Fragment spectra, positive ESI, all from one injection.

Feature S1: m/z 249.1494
86.095	0.065
107.086	0.069 = C8H11+ (C7H10O3 lost)
110.064	0.062
124.045	0.114
130.083	0.085
135.118	0.071 = C10H15+ (C5H6O3 lost)
156.097	0.073
164.074	0.096
175.111	0.100 = C12H15O+ (C3H6O2 lost)
176.053	0.069
195.084	0.067
201.069	0.073
203.142	1.000 = C14H19O+ (CH2O2 lost)
204.151	0.165
205.086	0.080 = C12H13O3+ (C3H8 lost)
206.155	0.062
211.143	0.069
231.139	0.307 = C15H19O2+ (H2O lost)
-> Ion formula C15H21O3+; adduct and structure open. Confidence 0.98. Eluted at 265 s.

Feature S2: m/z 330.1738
88.040	0.042 = C3H6NO2+
122.027	0.091 = C3H8NO2S+
130.050	0.077 = C5H8NO3+
139.021	0.067 = C7H7OS+ (C9H21NO3 lost)
141.129	0.162 = C9H17O+ (C7H11NO3S lost)
208.169	0.221 = C13H22NO+ (C3H6O3S lost)
209.154	0.357 = C13H21O2+ (C3H7NO2S lost)
210.156	0.038
225.132	0.535 = C13H21OS+ (C3H7NO3 lost)
226.137	0.115
226.180	0.059 = C13H24NO2+ (C3H4O2S lost)
244.137	0.084 = C12H22NO2S+ (C4H6O2 lost)
266.158	0.113 = C15H24NOS+ (CH2O2 + H2O lost)
285.183	0.072
312.161	0.270 = C16H26NO3S+ (H2O lost)
313.151	0.174
314.155	0.053
330.174	1.000 = C16H28NO4S+ precursor
-> C16H28NO4S+; most likely C16H27NO4S as [M+H]+. No structure assigned. Likely class: Carboxylic acids and derivatives. Confidence 0.91. Eluted at 297 s.

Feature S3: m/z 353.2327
83.050	0.086 = C5H7O+
101.060	0.224 = C5H9O2+
111.045	0.239 = C6H7O2+
119.085	0.071 = C9H11+
129.054	0.146 = C6H9O3+
147.066	0.103 = C6H11O4+
157.101	0.097 = C12H13+ (C8H20O5 lost)
160.043	0.083
173.134	0.086
181.086	0.116 = C10H13O3+ (C10H20O2 lost)
189.165	0.141 = C14H21+ (C6H12O5 lost)
191.141	0.086 = C13H19O+ (C7H14O4 lost)
207.174	0.087 = C14H23O+ (C6H10O4 lost)
317.213	0.340 = C20H29O3+ (2 H2O lost)
318.213	0.107
335.222	0.295 = C20H31O4+ (H2O lost)
336.224	0.096
353.233	1.000 = C20H33O5+ precursor
-> Ion formula C20H33O5+; adduct and structure open. Confidence 1.00. Eluted at 245 s.

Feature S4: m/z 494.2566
126.022	0.459 = C2H8NO3S+
157.104	0.094 = C9H17S+
183.119	0.097
197.133	0.107 = C15H17+
199.150	0.096
208.064	0.162 = C7H14NO4S+
209.133	0.482 = C16H17+
213.125	0.095 = C15H17O+
227.143	0.152 = C16H19O+
333.221	0.201
335.233	0.135
351.233	0.200
460.249	0.304
462.264	0.211
476.246	1.000 = C26H38NO5S+ (H2O lost)
477.250	0.199
478.258	0.142
494.256	0.479 = C26H40NO6S+ precursor
-> Tentative composition C26H40NO6S+. Confidence 0.82. Eluted at 260 s.

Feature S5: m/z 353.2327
91.054	0.085 = C7H7+
101.061	0.410 = C5H9O2+
111.045	0.424 = C6H7O2+
119.085	0.133 = C9H11+
129.054	0.278 = C6H9O3+
133.102	0.093 = C10H13+
147.067	0.112
157.100	0.114 = C12H13+ (C8H20O5 lost)
173.134	0.089 = C13H17+ (C7H16O5 lost)
181.087	0.122 = C10H13O3+ (C10H20O2 lost)
185.099	0.127
189.165	0.252 = C14H21+ (C6H12O5 lost)
191.145	0.175 = C13H19O+ (C7H14O4 lost)
203.109	0.092
317.212	0.334 = C20H29O3+ (2 H2O lost)
318.215	0.113
335.221	0.289 = C20H31O4+ (H2O lost)
353.232	1.000 = C20H33O5+ precursor
-> Ion formula C20H33O5+; adduct and structure open. Confidence 1.00. Eluted at 244 s.

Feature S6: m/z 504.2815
86.096	0.111 = C5H12N+
89.060	0.044
116.071	0.048 = C5H10NO2+
120.081	0.292 = C8H10N+
129.103	0.039
133.087	0.078
136.076	0.051 = C8H10NO+
159.093	0.047 = C10H11N2+
165.102	0.109 = C9H13N2O+
215.138	0.061 = C10H19N2O3+
217.133	0.040
229.155	1.000 = C11H21N2O3+
230.160	0.119
276.135	0.309
277.137	0.050
501.302	0.042
502.284	0.091
504.280	0.452 = C25H38N5O6+ precursor
-> C25H38N5O6+; most likely C25H37N5O6 as [M+H]+. No structure assigned. Confidence 0.94. Eluted at 168 s.

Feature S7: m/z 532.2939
120.080	0.279 = C8H10N+
126.023	0.452 = C2H8NO3S+
136.076	0.264 = C8H10NO+
159.092	0.305
215.139	0.377
217.123	0.230 = C14H17O2+
229.155	0.537
317.226	0.235
335.238	0.533
460.254	0.741 = C26H38NO4S+ (H8O4 lost)
461.258	0.332
478.260	0.612 = C26H40NO5S+ (3 H2O lost)
496.272	1.000 = C26H42NO6S+ (2 H2O lost)
497.280	0.305
514.283	0.367 = C26H44NO7S+ (H2O lost)
530.261	0.415
530.303	0.811
532.290	0.690 = C26H46NO8S+ precursor
-> C26H46NO8S+; most likely C26H45NO8S as [M+H]+. No structure assigned. Likely class: Steroids and steroid derivatives. Confidence 0.97. Eluted at 199 s.
Possible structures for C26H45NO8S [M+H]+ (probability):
- CC(CCC(=O)NCCS(=O)(=O)O)C1CCC2C3C(O)CC4C(O)C(O)CCC4(C)C3CC(O)C12C: 0.16
- CCC12CCC(O)CC1C(O)C(O)C1C3CCC(C(C)CCC(=O)NCCS(=O)(=O)O)C3C(O)CC12: 0.03
- CC(CCC(=O)NCCS(=O)(=O)O)C1CCC2C3C(O)C(O)C4CC(O)CCC4(C)C3CC(O)C12C (in silico): 0.03
- not listed: 0.78

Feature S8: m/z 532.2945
126.021	0.199 = C2H8NO3S+
208.065	0.145 = C7H14NO4S+
215.140	0.134
335.237	0.214
336.243	0.098
460.250	0.604 = C26H38NO4S+ (H8O4 lost)
461.256	0.151
462.259	0.129
478.261	1.000 = C26H40NO5S+ (3 H2O lost)
479.265	0.272
480.277	0.303
481.281	0.097
496.272	0.423 = C26H42NO6S+ (2 H2O lost)
497.279	0.095
498.291	0.091
514.283	0.289 = C26H44NO7S+ (H2O lost)
530.295	0.169
532.295	0.495 = C26H46NO8S+ precursor
-> C26H46NO8S+; most likely C26H45NO8S as [M+H]+. No structure assigned. Confidence 0.95. Eluted at 233 s.

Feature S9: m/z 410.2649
116.070	0.129 = C5H10NO2+
117.073	0.073
126.021	0.081
131.086	0.081 = C10H11+
168.139	0.552 = C10H18NO+
194.118	0.091 = C11H16NO2+
196.134	1.000 = C11H18NO2+
197.140	0.155
213.123	0.120 = C10H17N2O3+ (C11H19NO2 lost)
217.139	0.072
217.159	0.076 = C15H21O+ (C6H15N3O4 lost)
233.157	0.069
247.140	0.070
267.208	0.122
295.161	0.135
295.201	0.963 = C16H27N2O3+ (C5H9NO2 lost)
296.206	0.226
410.260	0.078
-> C21H36N3O5+; most likely C21H35N3O5 as [M+H]+. No structure assigned. Confidence 0.92. Eluted at 253 s.

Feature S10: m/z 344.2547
86.096	0.945 = C5H12N+
116.070	0.130 = C5H10NO2+
132.103	0.153 = C6H14NO2+
183.150	0.391 = C10H19N2O+ (C7H15NO3 lost)
185.166	0.589 = C10H21N2O+ (C7H13NO3 lost)
186.168	0.104
199.182	0.232 = C11H23N2O+ (C6H11NO3 lost)
211.144	0.470 = C11H19N2O2+ (C6H15NO2 lost)
213.160	1.000 = C11H21N2O2+ (C6H13NO2 lost)
214.161	0.134
215.142	0.105 = C15H19O+ (C2H15N3O3 lost)
227.140	0.168 = C11H19N2O3+ (C6H15NO lost)
227.175	0.472 = C12H23N2O2+ (C5H11NO2 lost)
229.155	0.546 = C11H21N2O3+ (C6H13NO lost)
231.170	0.333 = C11H23N2O3+ (C6H11NO lost)
245.186	0.165 = C12H25N2O3+ (C5H9NO lost)
342.238	0.981
344.251	0.395 = C17H34N3O4+ precursor
-> C17H34N3O4+; most likely C17H33N3O4 as [M+H]+. No structure assigned. Confidence 0.98. Eluted at 174 s.

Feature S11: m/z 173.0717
83.065	0.011
86.094	0.006
111.043	0.005
125.965	0.007
128.048	0.038 = C9H6N+ (CH3NO lost)
145.077	0.012 = C9H9N2+ (CO lost)
146.063	0.006
149.072	0.006
155.062	0.158 = C10H7N2+ (H2O lost)
156.062	0.029
158.119	0.006
173.071	1.000 = C10H9N2O+ precursor
-> C10H9N2O+; most likely C10H8N2O as [M+H]+. No structure assigned. Confidence 0.97. Eluted at 164 s.

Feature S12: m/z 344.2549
86.096	0.900 = C5H12N+
116.070	0.216 = C5H10NO2+
183.149	0.362 = C10H19N2O+ (C7H15NO3 lost)
185.167	0.617 = C10H21N2O+ (C7H13NO3 lost)
199.182	0.308 = C11H23N2O+ (C6H11NO3 lost)
211.144	0.325 = C11H19N2O2+ (C6H15NO2 lost)
213.161	1.000 = C11H21N2O2+ (C6H13NO2 lost)
214.163	0.121
215.142	0.130 = C15H19O+ (C2H15N3O3 lost)
227.144	0.144
227.177	0.415 = C12H23N2O2+ (C5H11NO2 lost)
229.154	0.355 = C11H21N2O3+ (C6H13NO lost)
231.173	0.214 = C16H23O+ (CH11N3O3 lost)
243.078	0.137
245.186	0.147 = C12H25N2O3+ (C5H9NO lost)
285.092	0.163
342.241	0.911
344.256	0.344 = C17H34N3O4+ precursor
-> C17H34N3O4+; most likely C17H33N3O4 as [M+H]+. No structure assigned. Confidence 0.97. Eluted at 175 s.

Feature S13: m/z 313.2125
86.096	0.075 = C5H12N+
116.071	1.000 = C5H10NO2+ (C11H19NO2 lost)
131.085	0.076 = C10H11+ (C6H18N2O4 lost)
145.099	0.099 = C11H13+ (C5H16N2O4 lost)
154.123	0.063 = C9H16NO+ (C7H13NO3 lost)
169.101	0.076 = C13H13+ (C3H16N2O4 lost)
170.155	0.250 = C10H20NO+ (C6H9NO3 lost)
173.096	0.110
175.113	0.084
181.099	0.112 = C9H13N2O2+ (C7H16O2 lost)
182.116	0.164 = C10H16NO2+ (C6H13NO2 lost)
183.126	0.062
187.114	0.080
198.150	0.245 = C11H20NO2+ (C5H9NO2 lost)
209.134	0.092
211.114	0.130
267.175	0.532
268.178	0.141
-> C16H29N2O4+; most likely C16H28N2O4 as [M+H]+. No structure assigned. Likely class: Carboxylic acids and derivatives. Confidence 0.94. Eluted at 244 s.

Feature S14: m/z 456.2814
86.096	0.233 = C5H12N+
116.071	0.083 = C5H10NO2+
120.081	0.108 = C8H10N+
169.133	0.094 = C9H17N2O+
197.128	0.142 = C10H17N2O2+
200.139	0.190 = C9H18N3O2+
201.123	0.098 = C9H17N2O3+
215.140	0.119 = C10H19N2O3+
228.135	0.163 = C10H18N3O3+
229.120	0.094
229.155	1.000 = C11H21N2O3+
231.171	0.100 = C11H23N2O3+
263.141	0.132
327.200	0.073 = C15H27N4O4+ (C6H11NO2 lost)
341.218	0.093 = C16H29N4O4+ (C5H9NO2 lost)
342.202	0.073 = C16H28N3O5+ (C5H10N2O lost)
454.247	0.129
456.279	0.308 = C21H38N5O6+ precursor
-> C21H38N5O6+; most likely C21H37N5O6 as [M+H]+. No structure assigned. Confidence 0.96. Eluted at 176 s.

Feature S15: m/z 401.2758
86.097	1.000 = C5H12N+
110.071	0.176 = C5H8N3+
116.069	0.371
120.081	0.152 = C8H10N+
129.106	0.130
132.103	0.165 = C6H14NO2+
136.076	0.145 = C8H10NO+
143.118	0.348 = C7H15N2O+
160.047	0.190
161.092	0.108 = C6H13N2O3+
171.112	0.346 = C8H15N2O2+
229.156	0.793
230.158	0.124
231.171	0.504 = C11H23N2O3+ (C8H14N2O2 lost)
270.184	0.240 = C18H24NO+ (CH13N3O4 lost)
284.198	0.443 = C14H26N3O3+ (C5H11NO2 lost)
399.257	0.190
401.275	0.233 = C19H37N4O5+ precursor
-> C19H37N4O5+; most likely C19H36N4O5 as [M+H]+. No structure assigned. Confidence 0.92. Eluted at 185 s.

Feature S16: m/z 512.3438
86.096	0.340 = C5H12N+
116.071	0.083 = C5H10NO2+
120.081	0.169 = C8H10N+
159.094	0.092
160.042	0.089
173.092	1.000 = C7H13N2O3+
174.094	0.083
199.181	0.317 = C11H23N2O+
213.123	0.140 = C10H17N2O3+
227.177	0.224 = C12H23N2O2+
229.155	0.135 = C11H21N2O3+
286.178	0.191 = C13H24N3O4+
340.260	0.217
341.262	0.071
419.745	0.135
510.262	0.092
510.317	0.088
512.345	0.457 = C25H46N5O6+ precursor
-> C25H46N5O6+; most likely C25H45N5O6 as [M+H]+. No structure assigned. Likely class: Polypeptides. Confidence 0.90. Eluted at 191 s.

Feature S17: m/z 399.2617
86.097	0.585 = C5H12N+
110.072	0.078 = C5H8N3+
116.070	0.173 = C5H10NO2+
120.082	0.087 = C8H10N+
129.102	0.121 = C6H13N2O+
132.106	0.065
136.076	0.103 = C8H10NO+
143.120	0.167
155.081	0.067 = C7H11N2O2+
159.091	0.075 = C10H11N2+
171.114	0.133 = C8H15N2O2+
215.142	0.124 = C15H19O+ (C4H16N4O4 lost)
229.155	1.000 = C11H21N2O3+ (C8H14N2O2 lost)
230.155	0.097
284.195	0.160 = C14H26N3O3+ (C5H9NO2 lost)
397.180	0.067
397.201	0.069
399.260	0.400 = C19H35N4O5+ precursor
-> C19H35N4O5+; most likely C19H34N4O5 as [M+H]+. No structure assigned. Confidence 0.91. Eluted at 175 s.

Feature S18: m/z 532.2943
120.082	0.167 = C8H10N+
126.022	0.358 = C2H8NO3S+
208.066	0.150 = C7H14NO4S+
227.143	0.168 = C16H19O+
229.158	0.173 = C16H21O+
335.236	0.497 = C24H31O+ (C2H15NO7S lost)
460.252	0.653 = C26H38NO4S+ (H8O4 lost)
461.252	0.190
462.259	0.197
478.260	1.000 = C26H40NO5S+ (3 H2O lost)
479.263	0.267
480.280	0.478
496.273	0.260 = C26H42NO6S+ (2 H2O lost)
497.276	0.134
498.289	0.189
514.284	0.394 = C26H44NO7S+ (H2O lost)
530.250	0.136
532.296	0.325 = C26H46NO8S+ precursor
-> C26H46NO8S+; most likely C26H45NO8S as [M+H]+. No structure assigned. Confidence 0.92. Eluted at 235 s.

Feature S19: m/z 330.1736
122.027	0.091 = C3H8NO2S+
130.049	0.065 = C5H8NO3+
139.023	0.052 = C7H7OS+ (C9H21NO3 lost)
141.128	0.117 = C9H17O+ (C7H11NO3S lost)
208.171	0.211 = C13H22NO+ (C3H6O3S lost)
209.154	0.339 = C13H21O2+ (C3H7NO2S lost)
225.132	0.507 = C13H21OS+ (C3H7NO3 lost)
226.133	0.058
226.181	0.070 = C13H24NO2+ (C3H4O2S lost)
244.137	0.046 = C12H22NO2S+ (C4H6O2 lost)
266.156	0.109 = C15H24NOS+ (CH2O2 + H2O lost)
284.168	0.050 = C15H26NO2S+ (CH2O2 lost)
285.187	0.048
294.155	0.044 = C16H24NO2S+ (2 H2O lost)
312.164	0.231 = C16H26NO3S+ (H2O lost)
313.149	0.123 = C16H25O4S+ (NH3 lost)
314.153	0.052
330.172	1.000 = C16H28NO4S+ precursor
-> C16H28NO4S+; most likely C16H27NO4S as [M+H]+. No structure assigned. Likely class: Carboxylic acids and derivatives. Confidence 0.91. Eluted at 298 s.

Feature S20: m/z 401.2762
86.097	1.000 = C5H12N+
110.070	0.090 = C5H8N3+
112.110	0.091 = C7H14N+
116.073	0.162
120.081	0.118 = C8H10N+
132.102	0.116 = C6H14NO2+
143.118	0.366 = C7H15N2O+
160.042	0.156
171.113	0.282 = C8H15N2O2+
172.117	0.099
201.063	0.096
201.122	0.110 = C9H17N2O3+
215.140	0.114 = C10H19N2O3+ (C9H18N2O2 lost)
229.157	0.368 = C16H21O+ (C3H16N4O4 lost)
231.173	0.414 = C16H23O+ (C3H14N4O4 lost)
284.198	0.501 = C14H26N3O3+ (C5H11NO2 lost)
399.267	0.176
401.271	0.339
-> C19H37N4O5+; most likely C19H36N4O5 as [M+H]+. No structure assigned. Confidence 0.90. Eluted at 189 s.

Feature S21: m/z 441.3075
86.096	0.233 = C5H12N+
116.069	0.078
120.082	0.113 = C8H10N+
136.075	0.077 = C8H10NO+
160.043	0.097
183.151	0.089 = C10H19N2O+
185.166	0.132 = C10H21N2O+
197.131	0.083 = C15H17+
211.146	0.185 = C11H19N2O2+
215.139	0.280 = C10H19N2O3+
229.155	1.000 = C11H21N2O3+
230.156	0.118
277.126	0.091
326.210	0.117
326.245	0.084 = C17H32N3O3+ (C5H9NO2 lost)
439.244	0.078
439.292	0.467
441.305	0.304 = C22H41N4O5+ precursor
-> C22H41N4O5+; most likely C22H40N4O5 as [M+H]+. No structure assigned. Confidence 0.96. Eluted at 188 s.

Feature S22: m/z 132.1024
86.097	1.000 = C5H12N+ (CH2O2 lost)
105.922	0.058
107.951	0.070
113.964	0.052
115.964	0.144
132.102	0.877 = C6H14NO2+ precursor
-> C6H14NO2+; most likely C6H13NO2 as [M+H]+. No structure assigned. Likely class: Carboxylic acids and derivatives. Confidence 0.96. Eluted at 294 s.
Possible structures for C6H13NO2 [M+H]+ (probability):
- Isoleucine, CCC(C)C(N)C(=O)O: 0.34
- Leucine, CC(C)CC(N)C(=O)O: 0.04
- not listed: 0.62

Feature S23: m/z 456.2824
86.097	0.310 = C5H12N+
116.070	0.118 = C5H10NO2+
120.081	0.123 = C8H10N+
136.074	0.094
160.046	0.086
173.093	0.213 = C7H13N2O3+
175.090	0.120
187.111	0.077 = C13H15O+
200.140	0.218 = C9H18N3O2+
212.102	0.131 = C9H14N3O3+
215.140	0.235 = C10H19N2O3+
228.132	0.166
229.118	0.082 = C10H17N2O4+
229.155	1.000 = C11H21N2O3+
243.134	0.094 = C11H19N2O4+
341.220	0.110 = C16H29N4O4+ (C5H9NO2 lost)
342.205	0.177
456.283	0.412 = C21H38N5O6+ precursor
-> C21H38N5O6+; most likely C21H37N5O6 as [M+H]+. No structure assigned. Confidence 0.92. Eluted at 169 s.

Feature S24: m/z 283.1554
110.073	0.067
120.081	0.093
121.063	0.067 = C8H9O+ (C7H14O4 lost)
149.096	0.068 = C10H13O+ (C5H10O4 lost)
160.044	0.148
163.078	0.100
165.090	0.112 = C10H13O2+ (C5H10O3 lost)
177.094	0.156
178.100	0.138
179.105	0.064
189.128	0.248 = C13H17O+ (C2H6O4 lost)
190.132	0.072
191.110	0.079
219.139	1.000 = C14H19O2+ (CH2O2 + H2O lost)
220.138	0.084
235.134	0.101 = C14H19O3+ (CH4O2 lost)
247.130	0.073
264.127	0.093
-> C15H23O5+; most likely C15H22O5 as [M+H]+. No structure assigned. Confidence 0.91. Eluted at 194 s.

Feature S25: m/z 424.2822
116.071	0.108 = C5H10NO2+
161.097	0.035
168.140	0.562 = C10H18NO+
169.143	0.072
196.134	1.000 = C11H18NO2+
197.135	0.096
281.221	0.103 = C16H29N2O2+ (C6H9NO3 lost)
304.114	0.034
309.160	0.036
309.218	0.515 = C17H29N2O3+ (C5H9NO2 lost)
310.216	0.042 = C21H28NO+ (CH10N2O4 lost)
311.234	0.039
387.254	0.049
389.235	0.039
389.259	0.036
404.193	0.044
422.209	0.040
424.277	0.201 = C22H38N3O5+ precursor
-> C22H38N3O5+; most likely C22H37N3O5 as [M+H]+. No structure assigned. Confidence 0.93. Eluted at 281 s.

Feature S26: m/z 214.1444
81.069	0.193 = C6H9+ (C5H11NO3 lost)
83.085	0.098 = C6H11+ (C5H9NO3 lost)
99.082	0.101
112.076	0.092 = C6H10NO+ (C5H10O2 lost)
116.071	1.000 = C5H10NO2+ (C6H10O lost)
135.027	0.125
165.072	0.095
166.064	0.052
168.139	0.095 = C10H18NO+ (CH2O2 lost)
169.079	0.049
179.151	0.101
210.102	0.101
214.142	0.917 = C11H20NO3+ precursor
-> C11H20NO3+; most likely C11H19NO3 as [M+H]+. No structure assigned. Likely class: Carboxylic acids and derivatives. Confidence 0.96. Eluted at 214 s.
Possible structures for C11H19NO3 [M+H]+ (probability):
- 1-(4-methylpentanoyl)pyrrolidine-2-carboxylic acid, CC(C)CCC(=O)N1CCCC1C(=O)O (in silico): 0.10
- 1-hexanoylpyrrolidine-2-carboxylic acid, CCCCCC(=O)N1CCCC1C(=O)O: 0.04
- not listed: 0.86

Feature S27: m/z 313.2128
86.096	0.059 = C5H12N+
116.070	1.000 = C5H10NO2+ (C11H19NO2 lost)
117.075	0.101
154.122	0.066 = C9H16NO+ (C7H13NO3 lost)
165.066	0.031
168.097	0.031
168.138	0.040 = C10H18NO+ (C6H11NO3 lost)
170.155	0.076 = C10H20NO+ (C6H9NO3 lost)
182.120	0.062
196.133	0.070 = C11H18NO2+ (C5H11NO2 lost)
198.150	0.155 = C11H20NO2+ (C5H9NO2 lost)
211.110	0.086
267.174	0.281
268.179	0.089
295.151	0.040
297.189	0.051
-> C16H29N2O4+; most likely C16H28N2O4 as [M+H]+. No structure assigned. Likely class: Carboxylic acids and derivatives. Confidence 0.96. Eluted at 242 s.

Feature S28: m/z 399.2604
86.097	0.418 = C5H12N+
116.070	0.089 = C5H10NO2+
127.086	0.087 = C6H11N2O+
132.102	0.064 = C6H14NO2+
143.119	0.105 = C7H15N2O+
155.082	0.112 = C7H11N2O2+
160.043	0.098
171.114	0.088 = C8H15N2O2+
213.125	0.084
215.137	0.075 = C10H19N2O3+ (C9H16N2O2 lost)
227.179	0.068 = C17H23+ (C2H12N4O5 lost)
229.156	1.000 = C11H21N2O3+ (C8H14N2O2 lost)
230.159	0.117
270.183	0.074
284.199	0.082
286.174	0.089 = C13H24N3O4+ (C6H11NO lost)
384.195	0.066
399.259	0.451 = C19H35N4O5+ precursor
-> C19H35N4O5+; most likely C19H34N4O5 as [M+H]+. No structure assigned. Likely class: Polypeptides. Confidence 0.90. Eluted at 172 s.

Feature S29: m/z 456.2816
86.096	0.319 = C5H12N+
116.071	0.157 = C5H10NO2+
120.081	0.069 = C8H10N+
141.103	0.061 = C7H13N2O+
155.120	0.056
169.136	0.103
183.150	0.086 = C10H19N2O+
197.129	0.101 = C10H17N2O2+
200.140	0.121 = C9H18N3O2+
201.124	0.116 = C9H17N2O3+
213.126	0.082
215.139	0.082 = C10H19N2O3+
219.140	0.067 = C14H19O2+
229.155	1.000 = C11H21N2O3+
230.159	0.056
263.139	0.124 = C14H19N2O3+ (C7H19N3O3 lost)
344.187	0.061
456.285	0.223 = C21H38N5O6+ precursor
-> C21H38N5O6+; most likely C21H37N5O6 as [M+H]+. No structure assigned. Confidence 0.95. Eluted at 179 s.

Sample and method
Sample origin: Mus musculus
Instrument: maXis
Study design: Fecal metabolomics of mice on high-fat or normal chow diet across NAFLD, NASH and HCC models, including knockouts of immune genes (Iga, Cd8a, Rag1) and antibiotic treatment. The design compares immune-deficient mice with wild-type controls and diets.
Health: NASH, obesity, HCC,CD8KO, ABX
Time: 11 months
Material: feces
Method: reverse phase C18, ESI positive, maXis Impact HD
Antibiotics: ampicillin, vancomycin, neomycin, metronidazole
Strain: C57Bl/6
Genotype: Cd8a knockout
Extract: ethanol-water (9:1)
Treatment: high-fat diet
Study: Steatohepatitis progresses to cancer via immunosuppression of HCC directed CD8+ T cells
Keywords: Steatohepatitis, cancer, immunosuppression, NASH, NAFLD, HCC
